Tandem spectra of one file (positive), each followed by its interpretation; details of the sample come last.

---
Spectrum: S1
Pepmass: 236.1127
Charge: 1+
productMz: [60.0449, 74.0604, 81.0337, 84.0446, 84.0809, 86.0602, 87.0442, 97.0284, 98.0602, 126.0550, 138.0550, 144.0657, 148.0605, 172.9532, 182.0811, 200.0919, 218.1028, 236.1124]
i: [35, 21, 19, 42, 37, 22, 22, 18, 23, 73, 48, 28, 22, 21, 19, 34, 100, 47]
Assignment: Ion formula C9H18NO6+; adduct and structure open. Class: Organooxygen compounds. (p = 1.00). RT 0.3 min.
Peak formulas, by exact mass: 236.1124 C9H18NO6+ precursor | 218.1028 C9H16NO5+ loss of H2O | 200.0919 C9H14NO4+ loss of 2 H2O | 182.0811 C9H12NO3+ loss of 3 H2O | 148.0605 C5H10NO4+ loss of C4H8O2 | 144.0657 C6H10NO3+ loss of C3H8O3 | 138.0550 C7H8NO2+ loss of C2H10O4 | 126.0550 C6H8NO2+ loss of C3H10O4 | 98.0602 C5H8NO+ loss of C4H10O5 | 97.0284 C5H5O2+ loss of C4H13NO4 | 87.0442 C4H7O2+ loss of C5H11NO4 | 86.0602 C4H8NO+ loss of C5H10O5 | 84.0809 C5H10N+ loss of C4H8O6 | 84.0446 C4H6NO+ loss of C5H12O5 | 81.0337 C5H5O+ loss of C4H13NO5 | 74.0604 C3H8NO+ loss of C6H10O5 | 60.0449 C2H6NO+ loss of C7H12O5

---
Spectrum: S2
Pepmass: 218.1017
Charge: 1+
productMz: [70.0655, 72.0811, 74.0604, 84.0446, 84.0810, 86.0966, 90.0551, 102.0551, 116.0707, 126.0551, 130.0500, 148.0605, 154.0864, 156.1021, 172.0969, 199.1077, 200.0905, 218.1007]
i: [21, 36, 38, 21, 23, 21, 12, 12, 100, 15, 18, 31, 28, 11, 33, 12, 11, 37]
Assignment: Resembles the [M+H]+ spectrum of H-thr-pro-oh (CC(O)C(N)C(=O)N1CCCC1C(=O)O, m/z 217.1183); the precursor differs by +O -HN. Ion C9H16NO5+, neutral C9H15NO5. Treat the relationship as a lead only. May be an in-source fragment of S1. RT 0.3 min.
Peak formulas, by exact mass: 218.1007 C9H16NO5+ precursor | 172.0969 C8H14NO3+ loss of CH2O2 | 154.0864 C8H12NO2+ loss of CH2O2 + H2O | 148.0605 C5H10NO4+ loss of C4H6O | 130.0500 C5H8NO3+ loss of C4H8O2 | 126.0551 C6H8NO2+ loss of C3H8O3 | 116.0707 C5H10NO2+ loss of C4H6O3 | 102.0551 C4H8NO2+ loss of C5H8O3 | 90.0551 C3H8NO2+ loss of C6H8O3 | 86.0966 C5H12N+ loss of C4H4O5 | 84.0810 C5H10N+ loss of C4H6O5 | 84.0446 C4H6NO+ loss of C5H10O4 | 74.0604 C3H8NO+ loss of C6H8O4 | 72.0811 C4H10N+ loss of C5H6O5 | 70.0655 C4H8N+ loss of C5H8O5

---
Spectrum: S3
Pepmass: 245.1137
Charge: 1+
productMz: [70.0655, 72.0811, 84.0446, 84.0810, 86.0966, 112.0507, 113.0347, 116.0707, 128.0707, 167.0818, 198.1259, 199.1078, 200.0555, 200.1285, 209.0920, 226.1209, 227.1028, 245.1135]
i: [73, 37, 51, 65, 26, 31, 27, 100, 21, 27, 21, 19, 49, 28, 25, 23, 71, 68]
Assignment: C10H17N2O5+; most likely C10H16N2O5 as [M+H]+. No structure assigned. Class: Carboxylic acids and derivatives. (p = 0.96). RT 0.3 min.
Peak formulas, by exact mass: 245.1135 C10H17N2O5+ precursor | 227.1028 C10H15N2O4+ loss of H2O | 209.0920 C10H13N2O3+ loss of 2 H2O | 200.0555 C8H10NO5+ loss of C2H7N | 199.1078 C9H15N2O3+ loss of CH2O2 | 167.0818 C8H11N2O2+ loss of C2H6O3 | 128.0707 C6H10NO2+ loss of C4H7NO3 | 116.0707 C5H10NO2+ loss of C5H7NO3 | 113.0347 C4H5N2O2+ loss of C6H12O3 | 86.0966 C5H12N+ loss of C5H5NO5 | 84.0810 C5H10N+ loss of C5H7NO5 | 84.0446 C4H6NO+ loss of C6H11NO4 | 72.0811 C4H10N+ loss of C6H7NO5 | 70.0655 C4H8N+ loss of C6H9NO5
Chance of each structure for C10H16N2O5 [M+H]+: 0.33 Glu-Pro, NC(CCC(=O)O)C(=O)N1CCCC1C(=O)O | 0.03 gamma-Glutamylproline, NC(CCC(=O)N1CCCC1C(=O)O)C(=O)O | 0.64 something else

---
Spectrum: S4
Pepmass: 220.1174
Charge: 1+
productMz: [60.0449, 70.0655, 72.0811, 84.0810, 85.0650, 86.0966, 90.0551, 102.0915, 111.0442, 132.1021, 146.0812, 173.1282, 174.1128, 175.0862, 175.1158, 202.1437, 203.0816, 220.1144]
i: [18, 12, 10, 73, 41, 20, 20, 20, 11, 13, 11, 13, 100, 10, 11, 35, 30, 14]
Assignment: C9H18NO5+; most likely C9H17NO5 as [M+H]+. No structure assigned. Class: Carboxylic acids and derivatives. (p = 0.96). RT 0.5 min.
Peak formulas, by exact mass: 174.1128 C8H16NO3+ loss of CH2O2 | 146.0812 C6H12NO3+ loss of C3H6O2 | 132.1021 C6H14NO2+ loss of C3H4O3 | 111.0442 C6H7O2+ loss of C3H11NO3 | 102.0915 C5H12NO+ loss of C4H6O4 | 90.0551 C3H8NO2+ loss of C6H10O3 | 86.0966 C5H12N+ loss of C4H6O5 | 85.0650 C5H9O+ loss of C4H9NO4 | 84.0810 C5H10N+ loss of C4H8O5 | 72.0811 C4H10N+ loss of C5H8O5 | 70.0655 C4H8N+ loss of C5H10O5 | 60.0449 C2H6NO+ loss of C7H12O4

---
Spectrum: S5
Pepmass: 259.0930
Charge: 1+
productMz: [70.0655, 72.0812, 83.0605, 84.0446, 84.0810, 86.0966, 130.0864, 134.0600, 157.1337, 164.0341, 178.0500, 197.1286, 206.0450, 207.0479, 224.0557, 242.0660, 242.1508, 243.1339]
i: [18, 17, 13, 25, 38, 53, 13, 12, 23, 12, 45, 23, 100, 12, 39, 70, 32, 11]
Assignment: Ion formula C10H15N2O6+; adduct and structure open. (p = 1.00). RT 0.5 min.
Peak formulas, by exact mass: 242.0660 C10H12NO6+ loss of NH3 | 224.0557 C10H10NO5+ loss of H2O + NH3 | 206.0450 C10H8NO4+ loss of 2 H2O + NH3 | 178.0500 C9H8NO3+ loss of CH7NO3 | 164.0341 C8H6NO3+ loss of C2H9NO3 | 134.0600 C8H8NO+ loss of C2H7NO5 | 130.0864 C6H12NO2+ loss of C4H3NO4 | 86.0966 C5H12N+ loss of C5H3NO6 | 84.0810 C5H10N+ loss of C5H5NO6 | 84.0446 C4H6NO+ loss of C6H9NO5 | 83.0605 C4H7N2+ loss of C6H8O6 | 72.0812 C4H10N+ loss of C6H5NO6 | 70.0655 C4H8N+ loss of C6H7NO6

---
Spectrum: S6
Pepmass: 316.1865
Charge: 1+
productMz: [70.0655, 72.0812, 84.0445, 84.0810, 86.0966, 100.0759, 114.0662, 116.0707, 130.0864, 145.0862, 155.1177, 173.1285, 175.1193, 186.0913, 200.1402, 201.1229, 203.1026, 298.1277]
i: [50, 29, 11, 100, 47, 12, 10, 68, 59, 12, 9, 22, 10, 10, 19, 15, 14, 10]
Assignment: C14H26N3O5+; most likely C14H25N3O5 as [M+H]+. No structure assigned. (p = 0.99). RT 0.6 min.
Peak formulas, by exact mass: 203.1026 C8H15N2O4+ loss of C6H11NO | 201.1229 C9H17N2O3+ loss of C5H9NO2 | 200.1402 C9H18N3O2+ loss of C5H8O3 | 186.0913 C12H12NO+ loss of C2H14N2O4 | 173.1285 C8H17N2O2+ loss of C6H9NO3 | 155.1177 C8H15N2O+ loss of C6H11NO4 | 145.0862 C7H13O3+ loss of C7H13N3O2 | 130.0864 C6H12NO2+ loss of C8H14N2O3 | 116.0707 C5H10NO2+ | 114.0662 C4H8N3O+ | 100.0759 C5H10NO+ | 86.0966 C5H12N+ | 84.0810 C5H10N+ | 84.0445 C4H6NO+ | 72.0812 C4H10N+ | 70.0655 C4H8N+
Chance of each structure for C14H25N3O5 [M+H]+: 0.07 Leu-Ser-Pro, CC(C)CC(N)C(=O)NC(CO)C(=O)N1CCCC1C(=O)O | 0.06 Thr-Val-Pro, CC(C)C(NC(=O)C(N)C(C)O)C(=O)N1CCCC1C(=O)O | 0.04 Ser-Leu-Pro, CC(C)CC(NC(=O)C(N)CO)C(=O)N1CCCC1C(=O)O | 0.03 Ser-Ile-Pro, CCC(C)C(NC(=O)C(N)CO)C(=O)N1CCCC1C(=O)O | 0.80 something else

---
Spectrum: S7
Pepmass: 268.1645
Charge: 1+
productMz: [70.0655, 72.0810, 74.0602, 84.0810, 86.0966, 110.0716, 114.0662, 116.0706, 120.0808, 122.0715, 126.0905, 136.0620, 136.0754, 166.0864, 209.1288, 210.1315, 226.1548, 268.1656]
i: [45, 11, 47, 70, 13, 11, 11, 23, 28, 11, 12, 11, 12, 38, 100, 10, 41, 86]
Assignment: Best ion formula, uncertain: C13H22N3O3+. (p = 0.74). RT 1.1 min.
Peak formulas, by exact mass: 268.1656 C13H22N3O3+ precursor | 226.1548 C11H20N3O2+ loss of C2H2O | 209.1288 C11H17N2O2+ loss of C2H5NO | 166.0864 C9H12NO2+ loss of C4H10N2O | 136.0754 C8H10NO+ loss of C5H12N2O2 | 126.0905 C7H12NO+ loss of C6H10N2O2 | 122.0715 C6H8N3+ loss of C7H14O3 | 120.0808 C8H10N+ loss of C5H12N2O3 | 116.0706 C5H10NO2+ loss of C8H12N2O | 114.0662 C4H8N3O+ loss of C9H14O2 | 110.0716 C5H8N3+ loss of C8H14O3 | 86.0966 C5H12N+ loss of C8H10N2O3 | 84.0810 C5H10N+ loss of C8H12N2O3 | 74.0602 C3H8NO+ loss of C10H14N2O2 | 72.0810 C4H10N+ loss of C9H12N2O3 | 70.0655 C4H8N+ loss of C9H14N2O3

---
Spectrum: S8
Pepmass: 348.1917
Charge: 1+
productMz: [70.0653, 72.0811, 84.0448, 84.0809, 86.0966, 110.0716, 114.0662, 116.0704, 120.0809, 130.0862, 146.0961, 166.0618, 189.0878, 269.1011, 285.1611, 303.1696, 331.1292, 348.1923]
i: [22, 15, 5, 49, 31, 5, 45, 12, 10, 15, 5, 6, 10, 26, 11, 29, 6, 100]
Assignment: Ion formula C18H26N3O4+; adduct and structure open. This ion alone may not settle the call. (p = 0.90). RT 1.5 min.
Peak formulas, by exact mass: 348.1923 C18H26N3O4+ precursor | 303.1696 C17H23N2O3+ loss of CH3NO | 285.1611 C17H21N2O2+ loss of CH5NO2 | 189.0878 C7H13N2O4+ loss of C11H13N | 166.0618 C7H8N3O2+ loss of C11H18O2 | 146.0961 C10H12N+ | 130.0862 C6H12NO2+ | 120.0809 C8H10N+ | 114.0662 C4H8N3O+ | 110.0716 C5H8N3+ | 86.0966 C5H12N+ | 84.0809 C5H10N+ | 84.0448 C4H6NO+ | 72.0811 C4H10N+ | 70.0653 C4H8N+

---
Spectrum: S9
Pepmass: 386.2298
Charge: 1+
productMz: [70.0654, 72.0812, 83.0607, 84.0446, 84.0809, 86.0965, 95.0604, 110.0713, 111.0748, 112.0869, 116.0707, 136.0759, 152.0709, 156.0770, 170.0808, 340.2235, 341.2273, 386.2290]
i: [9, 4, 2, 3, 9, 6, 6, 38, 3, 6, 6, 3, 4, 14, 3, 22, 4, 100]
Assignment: Best ion formula, uncertain: C18H32N3O6+. Class: Carboxylic acids and derivatives. (p = 0.89). RT 1.5 min.
Peak formulas, by exact mass: 386.2290 C18H32N3O6+ precursor | 340.2235 C17H30N3O4+ loss of CH2O2 | 170.0808 C8H12NO3+ | 156.0770 C6H10N3O2+ | 152.0709 C8H10NO2+ | 136.0759 C8H10NO+ | 116.0707 C5H10NO2+ | 112.0869 C5H10N3+ | 110.0713 C5H8N3+ | 95.0604 C5H7N2+ | 86.0965 C5H12N+ | 84.0809 C5H10N+ | 84.0446 C4H6NO+ | 83.0607 C4H7N2+ | 72.0812 C4H10N+ | 70.0654 C4H8N+

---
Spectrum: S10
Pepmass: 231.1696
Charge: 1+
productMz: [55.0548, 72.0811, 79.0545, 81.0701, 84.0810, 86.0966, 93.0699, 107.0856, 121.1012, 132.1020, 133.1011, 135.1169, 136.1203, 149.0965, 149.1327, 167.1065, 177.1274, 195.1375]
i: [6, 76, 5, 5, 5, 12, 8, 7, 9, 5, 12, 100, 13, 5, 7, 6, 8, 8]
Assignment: C11H23N2O3+; most likely C11H22N2O3 as [M+H]+. No structure assigned. Class: Carboxylic acids and derivatives. (p = 0.95). RT 2.2 min.
Peak formulas, by exact mass: 167.1065 C10H15O2+ loss of CH8N2O | 149.0965 C10H13O+ loss of CH10N2O2 | 135.1169 C10H15+ loss of CH8N2O3 | 133.1011 C10H13+ loss of CH10N2O3 | 132.1020 C6H14NO2+ loss of C5H9NO | 121.1012 C9H13+ loss of C2H10N2O3 | 107.0856 C8H11+ loss of C3H12N2O3 | 93.0699 C7H9+ loss of C4H14N2O3 | 86.0966 C5H12N+ loss of C6H11NO3 | 84.0810 C5H10N+ loss of C6H13NO3 | 81.0701 C6H9+ loss of C5H14N2O3 | 79.0545 C6H7+ loss of C5H16N2O3 | 72.0811 C4H10N+ loss of C7H13NO3 | 55.0548 C4H7+ loss of C7H16N2O3

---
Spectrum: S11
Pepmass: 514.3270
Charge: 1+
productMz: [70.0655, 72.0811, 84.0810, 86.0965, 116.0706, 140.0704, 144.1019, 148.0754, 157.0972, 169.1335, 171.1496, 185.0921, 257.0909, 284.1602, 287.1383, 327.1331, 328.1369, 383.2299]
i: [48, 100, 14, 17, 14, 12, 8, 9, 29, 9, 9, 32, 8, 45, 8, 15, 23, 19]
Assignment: C24H44N5O7+; most likely C24H43N5O7 as [M+H]+. No structure assigned. Class: Polypeptides. (p = 0.93). RT 2.4 min.
Peak formulas, by exact mass: 383.2299 C18H31N4O5+ loss of C6H13NO2 | 328.1369 C13H20N4O6+• | 327.1331 C15H21NO7+• | 284.1602 C13H22N3O4+ | 185.0921 C8H13N2O3+ | 171.1496 C9H19N2O+ | 169.1335 C9H17N2O+ | 157.0972 C7H13N2O2+ | 148.0754 C9H10NO+ | 144.1019 C7H14NO2+ | 140.0704 C7H10NO2+ | 116.0706 C5H10NO2+ | 86.0965 C5H12N+ | 84.0810 C5H10N+ | 72.0811 C4H10N+ | 70.0655 C4H8N+
Chance of each structure for C24H43N5O7 [M+H]+: 0.08 CC(C)CC(NC(=O)C(NC(=O)C(NC(=O)C1CCCN1C(=O)C(N)CO)C(C)C)C(C)C)C(=O)O (in silico) | 0.03 CCC(C)C(NC(=O)C(NC(=O)C(NC(=O)C1CCCN1C(=O)C(N)CO)C(C)C)C(C)C)C(=O)O (in silico) | 0.89 something else

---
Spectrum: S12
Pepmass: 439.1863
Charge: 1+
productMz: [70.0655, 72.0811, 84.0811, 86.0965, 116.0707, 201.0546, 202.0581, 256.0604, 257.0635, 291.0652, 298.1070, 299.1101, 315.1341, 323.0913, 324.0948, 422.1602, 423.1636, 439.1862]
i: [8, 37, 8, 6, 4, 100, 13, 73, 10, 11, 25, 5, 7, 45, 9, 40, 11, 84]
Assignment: Best ion formula, uncertain: C24H27N2O6+. (p = 0.88). RT 2.5 min.
Peak formulas, by exact mass: 439.1862 C24H27N2O6+ precursor | 422.1602 C24H24NO6+ loss of NH3 | 323.0913 C19H15O5+ loss of C5H12N2O | 315.1341 C17H19N2O4+ loss of C7H8O2 | 298.1070 C17H16NO4+ loss of C7H11NO2 | 291.0652 C18H11O4+ loss of C6H16N2O2 | 256.0604 C14H10NO4+ loss of C10H17NO2 | 201.0546 C12H9O3+ | 116.0707 C5H10NO2+ | 86.0965 C5H12N+ | 84.0811 C5H10N+ | 72.0811 C4H10N+ | 70.0655 C4H8N+

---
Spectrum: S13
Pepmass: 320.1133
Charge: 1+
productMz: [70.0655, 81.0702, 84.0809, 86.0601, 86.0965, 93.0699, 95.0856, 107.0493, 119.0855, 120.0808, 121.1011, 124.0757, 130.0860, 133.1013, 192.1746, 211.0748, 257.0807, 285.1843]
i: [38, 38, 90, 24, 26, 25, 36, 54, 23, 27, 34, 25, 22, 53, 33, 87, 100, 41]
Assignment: Ion formula C16H18NO6+; adduct and structure open. (p = 0.92). RT 2.5 min.
Peak formulas, by exact mass: 257.0807 C15H13O4+ loss of CH5NO2 | 211.0748 C14H11O2+ loss of C2H7NO4 | 133.1013 C10H13+ loss of C6H5NO6 | 121.1011 C9H13+ loss of C7H5NO6 | 119.0855 C9H11+ | 107.0493 C7H7O+ | 95.0856 C7H11+ | 93.0699 C7H9+ | 81.0702 C6H9+

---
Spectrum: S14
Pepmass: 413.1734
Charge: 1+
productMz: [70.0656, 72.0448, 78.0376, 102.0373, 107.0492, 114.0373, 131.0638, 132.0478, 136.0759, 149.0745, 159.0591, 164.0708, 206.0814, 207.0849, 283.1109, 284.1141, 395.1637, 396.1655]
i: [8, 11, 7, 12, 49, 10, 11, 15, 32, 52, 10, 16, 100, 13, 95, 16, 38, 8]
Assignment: C19H29N2O6S+; most likely C19H28N2O6S as [M+H]+. No structure assigned. (p = 0.98). RT 2.7 min.
Peak formulas, by exact mass: 395.1637 C19H27N2O5S+ loss of H2O | 283.1109 C13H19N2O3S+ loss of C6H10O3 | 206.0814 C11H12NO3+ | 164.0708 C9H10NO2+ | 159.0591 C6H11N2OS+ | 149.0745 C5H13N2OS+ | 136.0759 C8H10NO+ | 132.0478 C5H10NOS+ | 131.0638 C5H11N2S+ | 114.0373 C5H8NS+ | 107.0492 C7H7O+ | 102.0373 C4H8NS+ | 78.0376 C2H8NS+ | 72.0448 C3H6NO+ | 70.0656 C4H8N+
Chance of each structure for C19H28N2O6S [M+H]+: 0.17 CC(C)(CO)C(O)C(=O)NCCC(=O)NCCSC(=O)Cc1ccc(O)cc1 (in silico) | 0.83 something else

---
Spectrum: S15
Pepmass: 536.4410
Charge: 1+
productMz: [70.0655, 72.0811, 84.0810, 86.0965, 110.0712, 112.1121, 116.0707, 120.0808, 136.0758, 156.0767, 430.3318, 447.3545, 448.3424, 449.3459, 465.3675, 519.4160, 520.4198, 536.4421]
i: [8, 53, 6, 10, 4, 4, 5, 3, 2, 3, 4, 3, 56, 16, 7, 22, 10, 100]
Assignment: C31H58N3O4+; most likely C31H57N3O4 as [M+H]+. No structure assigned. (p = 0.96). RT 2.8 min.
Peak formulas, by exact mass: 536.4421 C31H58N3O4+ precursor | 519.4160 C31H55N2O4+ loss of NH3 | 465.3675 C27H49N2O4+ loss of C4H9N | 448.3424 C27H46NO4+ loss of C4H12N2 | 156.0767 C6H10N3O2+ | 136.0758 C8H10NO+ | 120.0808 C8H10N+ | 116.0707 C5H10NO2+ | 112.1121 C7H14N+ | 110.0712 C5H8N3+ | 86.0965 C5H12N+ | 84.0810 C5H10N+ | 72.0811 C4H10N+ | 70.0655 C4H8N+
Chance of each structure for C31H57N3O4 [M+H]+: 0.09 CC(CCC(=O)NCCCNCCCCN)C1CCC2C3C(O)C(O)C4CC(O)CCC4(C)C3CCC12C (in silico) | 0.03 Spermidine-CA, CC(CCC(=O)NCCCNCCCCN)C1CCC2C3C(O)CC4CC(O)CCC4(C)C3CC(O)C12C (in silico) | 0.88 something else

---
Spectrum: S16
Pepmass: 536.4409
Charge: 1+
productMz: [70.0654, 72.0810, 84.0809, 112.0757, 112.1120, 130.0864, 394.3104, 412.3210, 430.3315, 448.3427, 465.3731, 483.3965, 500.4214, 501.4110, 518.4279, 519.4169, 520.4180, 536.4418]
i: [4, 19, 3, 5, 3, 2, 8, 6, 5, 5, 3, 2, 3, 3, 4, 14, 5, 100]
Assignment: Ion formula C31H58N3O4+; adduct and structure open. Class: Steroids and steroid derivatives. (p = 1.00). RT 3.1 min.
Peak formulas, by exact mass: 536.4418 C31H58N3O4+ precursor | 519.4169 C31H55N2O4+ loss of NH3 | 500.4214 C31H54N3O2+ loss of 2 H2O | 483.3965 C31H51N2O2+ loss of 2 H2O + NH3 | 448.3427 C27H46NO4+ loss of C4H12N2 | 130.0864 C6H12NO2+ | 112.1120 C7H14N+ | 112.0757 C6H10NO+ | 84.0809 C5H10N+ | 72.0810 C4H10N+ | 70.0654 C4H8N+

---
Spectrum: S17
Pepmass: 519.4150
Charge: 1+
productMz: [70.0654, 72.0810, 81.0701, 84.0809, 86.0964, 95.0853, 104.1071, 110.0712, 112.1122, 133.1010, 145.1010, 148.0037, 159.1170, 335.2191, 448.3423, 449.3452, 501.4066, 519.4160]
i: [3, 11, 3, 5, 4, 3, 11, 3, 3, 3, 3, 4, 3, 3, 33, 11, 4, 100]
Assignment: Ion formula C31H55N2O4+; adduct and structure open. This ion alone may not settle the call. (p = 0.90). RT 3.2 min.
Peak formulas, by exact mass: 519.4160 C31H55N2O4+ precursor | 501.4066 C31H53N2O3+ loss of H2O | 448.3423 C27H46NO4+ loss of C4H9N | 159.1170 C12H15+ | 145.1010 C11H13+ | 133.1010 C10H13+ | 112.1122 C7H14N+ | 104.1071 C5H14NO+ | 95.0853 C7H11+ | 86.0964 C5H12N+ | 84.0809 C5H10N+ | 81.0701 C6H9+ | 72.0810 C4H10N+ | 70.0654 C4H8N+

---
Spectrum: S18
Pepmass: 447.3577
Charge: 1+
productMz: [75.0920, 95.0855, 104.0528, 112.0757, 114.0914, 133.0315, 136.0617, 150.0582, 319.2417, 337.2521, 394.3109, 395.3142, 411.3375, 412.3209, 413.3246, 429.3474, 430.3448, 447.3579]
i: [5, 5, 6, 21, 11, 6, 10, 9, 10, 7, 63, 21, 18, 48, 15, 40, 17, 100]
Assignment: Ion formula C27H47N2O3+; adduct and structure open. Class: Steroids and steroid derivatives. (p = 1.00). RT 3.3 min.
Peak formulas, by exact mass: 447.3579 C27H47N2O3+ precursor | 429.3474 C27H45N2O2+ loss of H2O | 412.3209 C27H42NO2+ loss of H2O + NH3 | 411.3375 C27H43N2O+ loss of 2 H2O | 394.3109 C27H40NO+ loss of 2 H2O + NH3 | 337.2521 C24H33O+ loss of C3H14N2O2 | 319.2417 C24H31+ loss of C3H16N2O3 | 114.0914 C6H12NO+ | 112.0757 C6H10NO+ | 95.0855 C7H11+ | 75.0920 C3H11N2+

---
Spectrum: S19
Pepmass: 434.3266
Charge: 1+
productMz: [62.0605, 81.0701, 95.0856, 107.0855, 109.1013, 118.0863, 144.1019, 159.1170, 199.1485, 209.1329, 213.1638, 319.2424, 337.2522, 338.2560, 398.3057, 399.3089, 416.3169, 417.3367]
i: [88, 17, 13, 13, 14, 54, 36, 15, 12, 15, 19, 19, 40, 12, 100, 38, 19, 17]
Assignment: Ion formula C26H44NO4+; adduct and structure open. Class: Steroids and steroid derivatives. (p = 1.00). RT 3.4 min.
Peak formulas, by exact mass: 416.3169 C26H42NO3+ loss of H2O | 398.3057 C26H40NO2+ loss of 2 H2O | 337.2522 C24H33O+ loss of C2H11NO3 | 319.2424 C24H31+ loss of C2H13NO4 | 213.1638 C16H21+ | 209.1329 C16H17+ | 199.1485 C15H19+ | 159.1170 C12H15+ | 144.1019 C7H14NO2+ | 118.0863 C5H12NO2+ | 109.1013 C8H13+ | 107.0855 C8H11+ | 95.0856 C7H11+ | 81.0701 C6H9+ | 62.0605 C2H8NO+

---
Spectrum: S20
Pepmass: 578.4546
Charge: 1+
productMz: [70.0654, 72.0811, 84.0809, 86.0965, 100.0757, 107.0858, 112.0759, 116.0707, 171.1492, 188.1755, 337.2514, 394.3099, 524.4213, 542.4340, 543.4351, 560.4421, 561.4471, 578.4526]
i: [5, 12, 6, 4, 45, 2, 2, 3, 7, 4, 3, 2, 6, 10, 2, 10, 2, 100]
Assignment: C33H60N3O5+; most likely C33H59N3O5 as [M+H]+. No structure assigned. Class: Steroids and steroid derivatives. (p = 0.96). RT 3.5 min.
Peak formulas, by exact mass: 578.4526 C33H60N3O5+ precursor | 560.4421 C33H58N3O4+ loss of H2O | 542.4340 C33H56N3O3+ loss of 2 H2O | 524.4213 C33H54N3O2+ loss of 3 H2O | 188.1755 C9H22N3O+ | 171.1492 C9H19N2O+ | 116.0707 C5H10NO2+ | 112.0759 C6H10NO+ | 100.0757 C5H10NO+ | 86.0965 C5H12N+ | 84.0809 C5H10N+ | 72.0811 C4H10N+ | 70.0654 C4H8N+
Chance of each structure for C33H59N3O5 [M+H]+: 0.12 CC(=O)NCCCCNCCCNC(=O)CCC(C)C1CCC2C3C(O)C(O)C4CC(O)CCC4(C)C3CCC12C | 0.09 N-acetyl-spermidine-CA, CC(=O)NCCCCNCCCNC(=O)CCC(C)C1CCC2C3C(O)CC4CC(O)CCC4(C)C3CC(O)C12C | 0.03 CC(=O)NCCCNCCCCNC(=O)CCC(C)C1CCC2C3C(O)CC4CC(O)CCC4(C)C3CC(O)C12C (in silico) | 0.76 something else

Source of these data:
Species: Mus musculus
Mass spectrometer: Q Exactive
Study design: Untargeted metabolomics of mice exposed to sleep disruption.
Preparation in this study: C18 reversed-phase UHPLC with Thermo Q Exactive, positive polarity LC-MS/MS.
Treatment: sleep disruption (group not specified)
Strain: C57BL/6N
Method: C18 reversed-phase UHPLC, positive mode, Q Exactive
Dataset: ONR MouseStudy
